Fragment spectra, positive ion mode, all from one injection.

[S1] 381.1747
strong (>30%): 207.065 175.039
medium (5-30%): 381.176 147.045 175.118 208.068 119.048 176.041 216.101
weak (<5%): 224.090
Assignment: C17H25N4O6+; most likely C17H24N4O6 as [M+H]+. No structure assigned. Likely class: Carboxylic acids and derivatives. Retention time: 2.9 min.
Fragment ions: 147.045 C9H7O2+; 175.039 C10H7O3+; 175.118 C6H15N4O2+; 216.101 C13H14NO2+; 381.176 precursor
Structure candidates for C17H24N4O6 [M+H]+, most likely first: COc1cc(C=CC(=O)NC(CCCNC(=N)N)C(=O)O)cc(OC)c1O (in silico) (0.13); not listed (0.87)

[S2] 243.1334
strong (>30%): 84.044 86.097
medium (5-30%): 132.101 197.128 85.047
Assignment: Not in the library, but it fragments like Pro-ile (CCC(C)C(NC(=O)C1CCCN1)C(=O)O) offset by +13.9793 = +O -H2. Ion C11H19N2O4+, neutral C11H18N2O4. Reads as CH2 oxidized to a carbonyl. The formula is firmer than the structure. Retention time: 2.9 min.
Fragment ions: 84.044 C4H6NO+; 86.097 C5H12N+; 132.101 C6H14NO2+; 197.128 C10H17N2O2+

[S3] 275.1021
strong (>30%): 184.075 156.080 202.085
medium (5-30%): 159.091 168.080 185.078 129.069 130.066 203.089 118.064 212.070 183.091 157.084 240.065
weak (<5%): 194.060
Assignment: Formula C14H14N2O4 ([M+H]+), rings plus double bonds: 9. No structure assigned. Retention time: 3.1 min.
Fragment ions: 118.064 C8H8N+; 129.069 C10H9+; 130.066 C9H8N+; 156.080 C11H10N+; 159.091 C10H11N2+; 168.080 C12H10N+; 183.091 C12H11N2+; 184.075 C12H10NO+; 194.060 C13H8NO+; 202.085 C12H12NO2+; 212.070 C13H10NO2+; 240.065 C14H10NO3+

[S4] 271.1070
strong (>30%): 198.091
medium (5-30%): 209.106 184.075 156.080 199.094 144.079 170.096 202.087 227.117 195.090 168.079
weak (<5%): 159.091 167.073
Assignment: Ion formula C15H15N2O3+; adduct and structure open. Retention time: 3.1 min.
Fragment ions: 144.079 C10H10N+; 156.080 C11H10N+; 159.091 C10H11N2+; 168.079 C12H10N+; 170.096 C12H12N+; 184.075 C12H10NO+; 195.090 C13H11N2+; 198.091 C13H12NO+; 202.087 C12H12NO2+; 209.106 C14H13N2+; 227.117 C14H15N2O+
Structure candidates, most likely first: Cuscutamine, O=C(O)C1Cc2c([nH]c3ccccc23)C2CCC(=O)N12 as [M+H]+ (0.10); O=C(O)CCC1NC(C(=O)O)Cc2c1[nH]c1ccccc21 as [M+H-H2O]+ (0.03); not listed (0.87)

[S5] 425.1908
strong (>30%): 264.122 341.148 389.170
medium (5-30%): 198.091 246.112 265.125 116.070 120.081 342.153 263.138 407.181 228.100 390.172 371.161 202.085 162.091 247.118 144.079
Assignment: C20H29N2O8+; most likely C20H28N2O8 as [M+H]+. No structure assigned. Likely class: Carboxylic acids and derivatives. Retention time: 3.1 min.
Fragment ions: 116.070 C5H10NO2+; 120.081 C8H10N+; 144.079 C10H10N+; 162.091 C10H12NO+; 198.091 C13H12NO+; 202.085 C12H12NO2+; 228.100 C14H14NO2+; 246.112 C14H16NO3+; 263.138 C14H19N2O3+; 264.122 C14H18NO4+; 341.148 C19H21N2O4+; 371.161 C20H23N2O5+; 389.170 C20H25N2O6+; 407.181 C20H27N2O7+
Structure candidates for C20H28N2O8 [M+H]+, most likely first: O=C(CNC(Cc1ccccc1)C(=O)N1CCCC1C(=O)O)C(O)C(O)C(O)CO (in silico) (0.19); O=C(O)C1CCCN1C(=O)C(Cc1ccccc1)NCC1(O)OC(CO)C(O)C1O (in silico) (0.04); not listed (0.77)

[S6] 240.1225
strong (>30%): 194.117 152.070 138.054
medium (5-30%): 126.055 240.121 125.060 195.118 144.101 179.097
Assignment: C12H18NO4+; most likely C12H17NO4 as [M+H]+. No structure assigned. Likely class: Carboxylic acids and derivatives. Retention time: 3.1 min.
Fragment ions: 125.060 C7H9O2+; 126.055 C6H8NO2+; 138.054 C7H8NO2+; 144.101 C7H14NO2+; 152.070 C8H10NO2+; 194.117 C11H16NO2+; 240.121 precursor
Structure candidates for C12H17NO4 [M+H]+, most likely first: Cc1c(O)c(=O)ccn1C(CC(C)C)C(=O)O (0.14); Cc1cc(O)cc(=O)n1C(CC(C)C)C(=O)O (0.10); CCC(C)C(C(=O)O)n1ccc(=O)c(O)c1C (0.04); not listed (0.72)

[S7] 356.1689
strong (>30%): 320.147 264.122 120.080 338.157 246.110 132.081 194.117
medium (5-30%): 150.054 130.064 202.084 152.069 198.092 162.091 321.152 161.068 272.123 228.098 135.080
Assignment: C17H26NO7+; most likely C17H25NO7 as [M+H]+. No structure assigned. Likely class: Carboxylic acids and derivatives. Retention time: 3.2 min.
Fragment ions: 120.080 C8H10N+; 130.064 C9H8N+; 132.081 C9H10N+; 135.080 C9H11O+; 150.054 C8H8NO2+; 162.091 C10H12NO+; 194.117 C11H16NO2+; 264.122 C14H18NO4+; 320.147 C17H22NO5+; 338.157 C17H24NO6+

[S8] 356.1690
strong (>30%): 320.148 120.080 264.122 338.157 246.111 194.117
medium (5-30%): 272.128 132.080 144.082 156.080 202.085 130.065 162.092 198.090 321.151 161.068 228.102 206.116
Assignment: C17H26NO7+; most likely C17H25NO7 as [M+H]+. No structure assigned. Likely class: Carboxylic acids and derivatives. Retention time: 3.3 min.
Fragment ions: 120.080 C8H10N+; 130.065 C9H8N+; 132.080 C9H10N+; 144.082 C10H10N+; 156.080 C11H10N+; 162.092 C10H12NO+; 194.117 C11H16NO2+; 206.116 C12H16NO2+; 228.102 C14H14NO2+; 246.111 C14H16NO3+; 264.122 C14H18NO4+; 272.128 C16H18NO3+; 320.148 C17H22NO5+; 338.157 C17H24NO6+

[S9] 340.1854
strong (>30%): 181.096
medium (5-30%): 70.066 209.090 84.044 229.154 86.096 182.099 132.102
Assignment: C16H26N3O5+; most likely C16H25N3O5 as [M+H]+. No structure assigned. Likely class: Polypeptides. Retention time: 3.3 min.
Fragment ions: 70.066 C4H8N+; 84.044 C4H6NO+; 86.096 C5H12N+; 132.102 C6H14NO2+; 181.096 C9H13N2O2+; 209.090 C10H13N2O3+; 229.154 C11H21N2O3+
Structure candidates for C16H25N3O5 [M+H]+, most likely first: CCC(C)C(NC(=O)C1CCCN1C(=O)C1CCC(=O)N1)C(=O)O (in silico) (0.06); CC(C)CC(NC(=O)C1CCCN1C(=O)C1CCC(=O)N1)C(=O)O (in silico) (0.04); not listed (0.90)

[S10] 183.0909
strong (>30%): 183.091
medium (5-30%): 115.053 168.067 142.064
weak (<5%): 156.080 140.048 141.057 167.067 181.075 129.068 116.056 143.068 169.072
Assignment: Ion formula C12H11N2+; adduct and structure open. Likely class: Harmala alkaloids. Retention time: 3.4 min.
Fragment ions: 115.053 C9H7+; 140.048 C10H6N+; 142.064 C10H8N+; 156.080 C11H10N+; 183.091 precursor

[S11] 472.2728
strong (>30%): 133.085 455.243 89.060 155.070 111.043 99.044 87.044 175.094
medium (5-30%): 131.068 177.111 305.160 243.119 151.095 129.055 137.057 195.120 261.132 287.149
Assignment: C20H42NO11+; most likely C20H38O11 as [M+NH4]+. No structure assigned. Retention time: 3.5 min.
Fragment ions: 87.044 C4H7O2+; 89.060 C4H9O2+; 99.044 C5H7O2+; 111.043 C6H7O2+; 129.055 C6H9O3+; 133.085 C6H13O3+; 151.095 C6H15O4+; 155.070 C8H11O3+; 177.111 C8H17O4+
Structure candidates for C20H38O11 [M+NH4]+, most likely first: OCCOCCOCCOCCOC1COC2C(OCCOCCOCCO)COC12 (in silico) (0.12); OCCOCCOCCOCCOC=COC=COCCOCCOCCOCCO (in silico) (0.03); not listed (0.85)

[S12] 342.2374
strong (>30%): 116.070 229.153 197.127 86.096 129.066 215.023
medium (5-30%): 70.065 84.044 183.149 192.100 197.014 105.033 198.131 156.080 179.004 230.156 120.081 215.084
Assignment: C17H32N3O4+; most likely C17H31N3O4 as [M+H]+. No structure assigned. Retention time: 3.5 min.
Fragment ions: 70.065 C4H8N+; 84.044 C4H6NO+; 86.096 C5H12N+; 105.033 C7H5O+; 116.070 C5H10NO2+; 120.081 C8H10N+; 129.066 C5H9N2O2+; 156.080 C11H10N+; 183.149 C10H19N2O+; 197.127 C10H17N2O2+; 229.153 C11H21N2O3+

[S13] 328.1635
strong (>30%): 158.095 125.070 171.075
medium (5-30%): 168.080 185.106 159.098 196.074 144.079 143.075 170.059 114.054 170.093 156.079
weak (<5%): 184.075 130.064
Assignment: C18H22N3O3+; most likely C18H21N3O3 as [M+H]+. No structure assigned. Likely class: Harmala alkaloids. Retention time: 3.6 min.
Fragment ions: 114.054 C5H8NO2+; 125.070 C6H9N2O+; 130.064 C9H8N+; 144.079 C10H10N+; 158.095 C11H12N+; 168.080 C12H10N+; 170.059 C11H8NO+; 170.093 C7H12N3O2+; 171.075 C7H11N2O3+; 184.075 C12H10NO+; 185.106 C12H13N2+; 196.074 C13H10NO+
Structure candidates for C18H21N3O3 [M+H]+, most likely first: CC1NC(C(=O)N2CCCC2C(=O)O)Cc2c1[nH]c1ccccc21 (in silico) (0.17); not listed (0.83)

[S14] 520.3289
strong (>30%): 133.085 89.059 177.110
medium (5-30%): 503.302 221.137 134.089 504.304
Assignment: [M+NH4]+, C22H46O12, OCCOCCOCCOCCOCCOCCOCCOCCOCCOCCOCCO, undecaethylene glycol [level 2]. (Organooxygen compounds). Retention time: 3.7 min.
Fragment ions: 89.059 C4H9O2+; 133.085 C6H13O3+; 177.110 C8H17O4+; 221.137 C10H21O5+; 503.302 C22H47O12+

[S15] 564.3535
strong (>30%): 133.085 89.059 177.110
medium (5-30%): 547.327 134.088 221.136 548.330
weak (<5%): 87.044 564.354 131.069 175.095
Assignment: Level 2: dodecaethylene glycol | C24H50O13 | [M+NH4]+ | OCCOCCOCCOCCOCCOCCOCCOCCOCCOCCOCCOCCO No standard was run, so an isomer is possible. Belongs to Organooxygen compounds. Retention time: 3.8 min.
Fragment ions: 87.044 C4H7O2+; 89.059 C4H9O2+; 131.069 C6H11O3+; 133.085 C6H13O3+; 175.095 C8H15O4+; 177.110 C8H17O4+; 221.136 C10H21O5+; 564.354 precursor

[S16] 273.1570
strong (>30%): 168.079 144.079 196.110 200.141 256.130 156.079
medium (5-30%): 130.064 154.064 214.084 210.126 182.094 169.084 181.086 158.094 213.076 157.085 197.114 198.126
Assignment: C16H21N2O2+; most likely C16H20N2O2 as [M+H]+. No structure assigned. Retention time: 3.9 min.
Fragment ions: 130.064 C9H8N+; 154.064 C11H8N+; 156.079 C11H10N+; 168.079 C12H10N+; 196.110 C14H14N+; 198.126 C14H16N+; 200.141 C14H18N+; 210.126 C15H16N+; 214.084 C13H12NO2+
Structure candidates for C16H20N2O2 [M+H]+, most likely first: CC(C)CC1NC(C(=O)O)Cc2c1[nH]c1ccccc21 (0.25); CCCCC1NC(C(=O)O)Cc2c1[nH]c1ccccc21 (0.06); CC(C)=CCc1[nH]c2ccccc2c1CC(N)C(=O)O (0.04); not listed (0.65)

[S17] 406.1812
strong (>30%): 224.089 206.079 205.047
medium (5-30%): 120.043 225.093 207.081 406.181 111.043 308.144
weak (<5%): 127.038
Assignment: Unknown. Retention time: 4.2 min.

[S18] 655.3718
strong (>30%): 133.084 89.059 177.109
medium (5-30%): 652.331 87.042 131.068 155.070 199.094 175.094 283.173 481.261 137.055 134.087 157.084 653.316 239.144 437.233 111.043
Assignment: No annotation. Retention time: 4.4 min.

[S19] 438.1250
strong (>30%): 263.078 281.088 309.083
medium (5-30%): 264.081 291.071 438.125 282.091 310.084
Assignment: C22H20N3O7+; most likely C22H19N3O7 as [M+H]+. No structure assigned. Likely class: Carboxylic acids and derivatives. Retention time: 4.7 min.
Structure candidates for C22H19N3O7 [M+H]+, most likely first: O=C(O)CCC(NC(=O)c1cc2c([nH]c3ccccc32)c(-c2ccc(CO)o2)n1)C(=O)O (in silico) (0.21); not listed (0.79)

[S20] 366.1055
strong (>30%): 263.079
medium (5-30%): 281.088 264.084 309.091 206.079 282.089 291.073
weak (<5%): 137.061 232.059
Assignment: C19H16N3O5+; most likely C19H15N3O5 as [M+H]+. No structure assigned. Retention time: 4.9 min.
Fragment ions: 137.061 C8H9O2+; 232.059 C12H10NO4+
Structure candidates for C19H15N3O5 [M+H]+, most likely first: O=C(O)CNC(=O)c1cc2c([nH]c3ccccc32)c(-c2ccc(CO)o2)n1 (in silico) (0.18); not listed (0.82)

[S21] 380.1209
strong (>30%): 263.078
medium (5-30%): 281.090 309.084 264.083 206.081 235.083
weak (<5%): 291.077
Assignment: C20H18N3O5+; most likely C20H17N3O5 as [M+H]+. No structure assigned. Retention time: 5.1 min.
Fragment ions: 206.081 C11H12NO3+; 281.090 C16H13N2O3+; 291.077 C17H11N2O3+; 309.084 C17H13N2O4+
Structure candidates for C20H17N3O5 [M+H]+, most likely first: CC(NC(=O)c1cc2c([nH]c3ccccc32)c(-c2ccc(CO)o2)n1)C(=O)O (in silico) (0.20); not listed (0.80)

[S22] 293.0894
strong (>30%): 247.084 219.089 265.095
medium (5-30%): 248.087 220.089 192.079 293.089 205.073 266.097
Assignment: C17H13N2O3+; most likely C17H12N2O3 as [M+H]+. No structure assigned. Retention time: 5.3 min.
Fragment ions: 247.084 C16H11N2O+; 265.095 C16H13N2O2+; 293.089 precursor
Structure candidates for C17H12N2O3 [M+H]+, most likely first: Cc1ccc(-c2nc(C(=O)O)cc3c2[nH]c2ccccc23)o1 (in silico) (0.17); O=C(O)Cc1c2ccccc2n2c1[nH]c(=O)c1ccccc12 (0.06); not listed (0.77)

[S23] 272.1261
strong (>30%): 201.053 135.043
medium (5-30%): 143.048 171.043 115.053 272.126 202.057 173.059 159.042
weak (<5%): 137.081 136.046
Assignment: Neutral formula C16H17NO3 ([M+H]+); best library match Piperyline, SMILES O=C(C=CC=Cc1ccc2c(c1)OCO2)N1CCCC1. Class: Organoheterocyclic compounds > Benzodioxoles. Retention time: 5.6 min.
Fragment ions: 115.053 C9H7+; 135.043 C8H7O2+; 143.048 C10H7O+; 159.042 C10H7O2+; 171.043 C11H7O2+; 173.059 C11H9O2+; 201.053 C12H9O3+; 272.126 precursor

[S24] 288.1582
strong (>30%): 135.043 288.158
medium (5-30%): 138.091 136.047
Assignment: C17H21NO3, seen as [M+H]+. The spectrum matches Piperanine, O=C(C=CCCc1ccc2c(c1)OCO2)N1CCCCC1 (MSI level 2). Isomers are not excluded. Compound class: Organoheterocyclic compounds / Benzodioxoles. Retention time: 5.9 min.
Fragment ions: 135.043 C8H7O2+ methylenedioxybenzyl or methoxybenzoyl; 138.091 C8H12NO+; 288.158 precursor

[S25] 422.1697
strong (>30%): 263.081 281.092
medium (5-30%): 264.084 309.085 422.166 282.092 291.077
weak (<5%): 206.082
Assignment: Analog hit: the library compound | CC(C)CC(NC(=O)c1cc(-c2ccccn2)nc2ccccc12)C(=O)O | [M+H]+ | delta +58.0055 | +C2H2O2. So [M+H]+ of C23H23N3O5. The link is tentative. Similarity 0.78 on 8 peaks. Retention time: 5.9 min.
Fragment ions: 206.082 C11H12NO3+; 263.081 C16H11N2O2+; 281.092 C16H13N2O3+; 291.077 C17H11N2O3+; 309.085 C17H13N2O4+; 422.166 precursor

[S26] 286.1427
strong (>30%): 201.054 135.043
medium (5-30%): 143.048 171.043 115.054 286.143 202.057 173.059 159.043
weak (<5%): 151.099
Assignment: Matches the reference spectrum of Piperine. Formula C17H19NO3, ion [M+H]+, structure O=C(C=CC=Cc1ccc2c(c1)OCO2)N1CCCCC1. Belongs to Alkaloids and derivatives. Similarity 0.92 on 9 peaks. Retention time: 6.0 min.
Fragment ions: 115.054 C9H7+; 135.043 C8H7O2+; 143.048 C10H7O+; 159.043 C10H7O2+; 171.043 C11H7O2+; 173.059 C11H9O2+; 201.054 C12H9O3+; 286.143 precursor

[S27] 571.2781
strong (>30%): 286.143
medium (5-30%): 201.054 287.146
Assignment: Ion formula C34H39N2O6+; adduct and structure open. Likely class: Benzodioxoles. Retention time: 6.0 min.
Fragment ions: 201.054 C12H9O3+; 286.143 C17H20NO3+

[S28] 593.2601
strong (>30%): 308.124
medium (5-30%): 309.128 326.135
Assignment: Ion formula C34H38N2NaO6+; adduct and structure open. Retention time: 6.0 min.
Fragment ions: 308.124 C17H19NNaO3+

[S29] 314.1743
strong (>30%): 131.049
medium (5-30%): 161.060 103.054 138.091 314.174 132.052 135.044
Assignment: Ion formula C19H24NO3+; adduct and structure open. Likely class: Benzodioxoles. Retention time: 6.5 min.
Fragment ions: 103.054 C8H7+; 131.049 C9H7O+; 135.044 C8H7O2+; 138.091 C8H12NO+; 161.060 C10H9O2+; 314.174 precursor

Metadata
Source given for the study: food metagenome
Instrument: maXis
Sample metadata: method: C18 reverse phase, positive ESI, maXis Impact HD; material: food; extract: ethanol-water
Project: GFOP - Food - Plate1-26;28
